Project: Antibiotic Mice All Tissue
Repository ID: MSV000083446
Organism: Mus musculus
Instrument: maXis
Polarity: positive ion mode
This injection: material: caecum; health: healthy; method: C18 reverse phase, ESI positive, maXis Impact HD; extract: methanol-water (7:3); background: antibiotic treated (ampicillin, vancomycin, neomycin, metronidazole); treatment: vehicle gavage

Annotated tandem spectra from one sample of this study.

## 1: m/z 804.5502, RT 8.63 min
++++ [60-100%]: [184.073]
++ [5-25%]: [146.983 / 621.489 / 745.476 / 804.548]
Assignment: Lipid PC 38:7 (C46H78NO8P, [M+H]+); chains and positions are not fixed.
Fragment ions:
  745.476 C43H70O8P+ (C3H9N lost)
  184.073 C5H15NO4P+

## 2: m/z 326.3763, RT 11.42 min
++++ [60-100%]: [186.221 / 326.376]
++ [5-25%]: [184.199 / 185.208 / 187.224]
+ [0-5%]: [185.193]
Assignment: Didecyl-dimethylammonium, CCCCCCCCCC[N+](C)(C)CCCCCCCCCC or a close isomer (C22H48N, [M]+). Likely class: Organonitrogen compounds.
Fragment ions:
  326.376 C22H48N+ precursor
  186.221 C12H28N+ (C10H20 lost)
Possible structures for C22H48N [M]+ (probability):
  Didecyl-dimethylammonium, CCCCCCCCCC[N+](C)(C)CCCCCCCCCC, p=0.91
  none of these, p=0.09

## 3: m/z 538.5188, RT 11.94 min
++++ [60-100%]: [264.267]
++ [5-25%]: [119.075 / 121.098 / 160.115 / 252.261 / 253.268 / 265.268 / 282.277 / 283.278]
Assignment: Lipid: Cer 18:1;O2/16:0 (C34H67NO3, [M+H]+). Double-bond positions are not determined.
Fragment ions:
  264.267 C18H34N+

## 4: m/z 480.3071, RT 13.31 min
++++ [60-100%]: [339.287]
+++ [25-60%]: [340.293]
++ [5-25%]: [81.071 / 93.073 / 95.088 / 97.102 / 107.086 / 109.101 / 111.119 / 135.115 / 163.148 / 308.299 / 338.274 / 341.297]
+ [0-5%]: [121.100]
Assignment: Fragments are those of a lysophosphatidylethanolamine. Mass fits LPE 18:1, C23H46NO7P, as [M+H]+.
Fragment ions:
  339.287 C21H39O3+ (C2H8NO4P lost)
  163.148 C12H19+
  121.100 C9H13+
  109.101 C8H13+
  107.086 C8H11+
  97.102 C7H13+
  81.071 C6H9+
